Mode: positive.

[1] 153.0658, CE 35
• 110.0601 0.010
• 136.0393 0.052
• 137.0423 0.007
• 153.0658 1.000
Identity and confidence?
C7H9N2O2+; most likely C7H8N2O2 as [M+H]+. No structure assigned. (p = 0.94). RT = 1.9 min.
Peaks:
110.0601 C6H8NO+ (HNCO lost)
136.0393 C7H6NO2+ (NH3 lost)
153.0658 precursor
Ranked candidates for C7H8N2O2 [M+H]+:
N1-Methyl-4-pyridone-3-carboxamide, Cn1ccc(=O)c(C(N)=O)c1, p=0.30
1,5,6,7-tetrahydrocyclopenta[d]pyrimidine-2,4-dione, O=c1[nH]c2c(c(=O)[nH]1)CCC2, p=0.03
something else, p=0.67

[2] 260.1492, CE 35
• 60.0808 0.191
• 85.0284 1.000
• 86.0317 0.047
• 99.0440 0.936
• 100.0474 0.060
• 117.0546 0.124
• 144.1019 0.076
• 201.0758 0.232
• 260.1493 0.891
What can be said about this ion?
CAR 5:1;O, C12H21NO5, [M+H]+; acylcarnitine by its class-specific fragments. RT = 1.9 min.
Peaks:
60.0808 C3H10N+
85.0284 C4H5O2+
99.0440 C5H7O2+
117.0546 C5H9O3+
144.1019 C7H14NO2+
201.0758 C9H13O5+ (C3H9N lost)
260.1493 precursor

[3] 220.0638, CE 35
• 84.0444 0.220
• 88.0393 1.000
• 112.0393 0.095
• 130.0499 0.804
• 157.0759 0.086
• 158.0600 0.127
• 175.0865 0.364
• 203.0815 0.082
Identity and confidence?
C8H14NO4S+; most likely C8H13NO4S as [M+H]+. No structure assigned. Likely class: Carboxylic acids and derivatives. (p = 0.99). RT = 2.0 min.
Peaks:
84.0444 C4H6NO+
88.0393 C3H6NO2+
112.0393 C5H6NO2+
130.0499 C5H8NO3+ (C3H6OS lost)
Ranked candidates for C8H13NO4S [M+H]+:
N-acetyl-S-(1Z)-propenyl-cysteine-sulfoxide, CC=CS(=O)CC(NC(C)=O)C(=O)O, p=0.19
something else, p=0.81

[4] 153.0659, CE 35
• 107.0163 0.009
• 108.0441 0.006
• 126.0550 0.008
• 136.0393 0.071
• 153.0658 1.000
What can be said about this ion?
C7H9N2O2+; most likely C7H8N2O2 as [M+H]+. No structure assigned. (p = 0.95). RT = 2.0 min.
Peaks:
108.0441 C6H6NO+ (CH3NO lost)
126.0550 C6H8NO2+ (HCN lost)
136.0393 C7H6NO2+ (NH3 lost)
153.0658 precursor
Ranked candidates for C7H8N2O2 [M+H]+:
N1-Methyl-4-pyridone-3-carboxamide, Cn1ccc(=O)c(C(N)=O)c1, p=0.46
2-(3-methyl-5-oxopyrrol-2-ylidene)acetamide, CC1=CC(=O)NC1=CC(N)=O, p=0.06
something else, p=0.48

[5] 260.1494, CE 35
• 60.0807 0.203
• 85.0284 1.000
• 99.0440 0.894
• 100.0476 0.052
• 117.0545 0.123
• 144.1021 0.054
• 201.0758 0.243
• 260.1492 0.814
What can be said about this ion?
Fragments are those of a acylcarnitine. Mass fits CAR 5:1;O, C12H21NO5, as [M+H]+. The places of the oxygens and of any double bond are not determined. RT = 2.0 min.
Peaks:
60.0807 C3H10N+
85.0284 C4H5O2+
99.0440 C5H7O2+
117.0545 C5H9O3+
144.1021 C7H14NO2+
201.0758 C9H13O5+ (C3H9N lost)
260.1492 precursor

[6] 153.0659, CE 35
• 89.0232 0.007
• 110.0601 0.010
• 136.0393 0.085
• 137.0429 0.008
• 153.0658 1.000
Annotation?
C7H9N2O2+; most likely C7H8N2O2 as [M+H]+. No structure assigned. (p = 0.94). RT = 2.0 min.
Peaks:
110.0601 C6H8NO+ (HNCO lost)
136.0393 C7H6NO2+ (NH3 lost)
153.0658 precursor
Ranked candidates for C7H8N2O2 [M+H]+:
N1-Methyl-4-pyridone-3-carboxamide, Cn1ccc(=O)c(C(N)=O)c1, p=0.30
1,5,6,7-tetrahydrocyclopenta[d]pyrimidine-2,4-dione, O=c1[nH]c2c(c(=O)[nH]1)CCC2, p=0.03
something else, p=0.67

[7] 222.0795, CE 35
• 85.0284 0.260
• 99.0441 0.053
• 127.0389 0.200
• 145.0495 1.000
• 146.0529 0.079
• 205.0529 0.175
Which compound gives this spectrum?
Formula only (level 4): C8H15NO4S, [M+H]+. RT = 2.0 min.
Peaks:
85.0284 C4H5O2+
99.0441 C5H7O2+
127.0389 C6H7O3+ (C2H9NOS lost)
145.0495 C6H9O4+ (C2H7NS lost)
205.0529 C8H13O4S+ (NH3 lost)

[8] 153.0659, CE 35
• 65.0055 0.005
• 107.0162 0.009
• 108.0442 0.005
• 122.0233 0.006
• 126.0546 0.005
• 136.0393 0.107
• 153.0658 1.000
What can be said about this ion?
Ion formula C7H9N2O2+; adduct and structure open. (p = 1.00). RT = 2.0 min.
Peaks:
108.0442 C6H6NO+ (CH3NO lost)
122.0233 C6H4NO2+ (CH5N lost)
126.0546 C6H8NO2+ (HCN lost)
136.0393 C7H6NO2+ (NH3 lost)
153.0658 precursor
Ranked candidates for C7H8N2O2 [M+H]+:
N1-Methyl-4-pyridone-3-carboxamide, Cn1ccc(=O)c(C(N)=O)c1, p=0.16
something else, p=0.84

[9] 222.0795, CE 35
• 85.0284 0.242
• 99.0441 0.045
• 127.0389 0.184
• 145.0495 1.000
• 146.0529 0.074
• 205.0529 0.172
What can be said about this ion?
Formula C8H15NO4S ([M+H]+), rings plus double bonds: 2. No structure assigned. RT = 2.0 min.
Peaks:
85.0284 C4H5O2+
99.0441 C5H7O2+
127.0389 C6H7O3+ (C2H9NOS lost)
145.0495 C6H9O4+ (C2H7NS lost)
205.0529 C8H13O4S+ (NH3 lost)

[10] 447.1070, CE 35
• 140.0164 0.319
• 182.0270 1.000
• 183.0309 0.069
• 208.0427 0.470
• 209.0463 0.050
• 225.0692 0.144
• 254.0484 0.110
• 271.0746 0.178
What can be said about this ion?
C17H23N2O10S+; most likely C17H22N2O10S as [M+H]+. No structure assigned. Likely class: Carboxylic acids and derivatives. (p = 0.94). RT = 2.0 min.
Peaks:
140.0164 C6H6NOS+
182.0270 C8H8NO2S+
208.0427 C10H10NO2S+
225.0692 C10H13N2O2S+
254.0484 C11H12NO4S+
271.0746 C11H15N2O4S+
Ranked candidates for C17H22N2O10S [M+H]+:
CC(=O)Nc1ccc(OC2OC(C(=O)O)C(O)C(O)C2O)c(SCC(N)C(=O)O)c1 (in silico), p=0.09
CC(=O)Nc1ccc(O)c(SCC(N)C(=O)OC2OC(C(=O)O)C(O)C(O)C2O)c1 (in silico), p=0.03
something else, p=0.88

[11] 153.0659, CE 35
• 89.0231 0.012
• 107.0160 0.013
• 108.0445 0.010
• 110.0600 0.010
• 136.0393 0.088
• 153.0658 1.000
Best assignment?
C7H9N2O2+; most likely C7H8N2O2 as [M+H]+. No structure assigned. (p = 0.99). RT = 2.0 min.
Peaks:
108.0445 C6H6NO+ (CH3NO lost)
110.0600 C6H8NO+ (HNCO lost)
136.0393 C7H6NO2+ (NH3 lost)
153.0658 precursor
Ranked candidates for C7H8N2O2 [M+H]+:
N1-Methyl-2-pyridone-5-carboxamide, Cn1cc(C(N)=O)ccc1=O, p=0.34
5-amino-2-hydroxybenzamide, NC(=O)c1cc(N)ccc1O, p=0.12
N1-Methyl-4-pyridone-3-carboxamide, Cn1ccc(=O)c(C(N)=O)c1, p=0.05
something else, p=0.49

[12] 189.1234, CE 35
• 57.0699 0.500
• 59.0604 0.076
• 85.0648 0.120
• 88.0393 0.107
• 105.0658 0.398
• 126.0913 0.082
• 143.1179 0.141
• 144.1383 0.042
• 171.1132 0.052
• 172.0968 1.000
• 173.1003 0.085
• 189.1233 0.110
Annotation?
C8H17N2O3+; most likely C8H16N2O3 as [M+H]+. No structure assigned. Likely class: Carboxylic acids and derivatives. (p = 0.99). RT = 2.0 min.
Peaks:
57.0699 C4H9+
59.0604 C2H7N2+
85.0648 C5H9O+
88.0393 C3H6NO2+
105.0658 C3H9N2O2+ (C5H8O lost)
126.0913 C7H12NO+ (CH5NO2 lost)
143.1179 C7H15N2O+ (CH2O2 lost)
171.1132 C8H15N2O2+ (H2O lost)
172.0968 C8H14NO3+ (NH3 lost)
189.1233 precursor
Ranked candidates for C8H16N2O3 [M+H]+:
2-amino-3-(3-methylbutanoylamino)propanoic acid, CC(C)CC(=O)NCC(N)C(=O)O, p=0.16
something else, p=0.84

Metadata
MS platform: Thermo Orbitrap Exploris 480
Preparation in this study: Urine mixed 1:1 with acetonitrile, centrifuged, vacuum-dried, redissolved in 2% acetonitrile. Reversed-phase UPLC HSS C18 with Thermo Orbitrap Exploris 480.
Run type: pooled QC
Sample: chromatography: Reversed phase; ACQUITY UPLC HSS C18 (100 x 2.1mm,1.8um); sample source: Solvent Mixture; material: Urine
Dataset: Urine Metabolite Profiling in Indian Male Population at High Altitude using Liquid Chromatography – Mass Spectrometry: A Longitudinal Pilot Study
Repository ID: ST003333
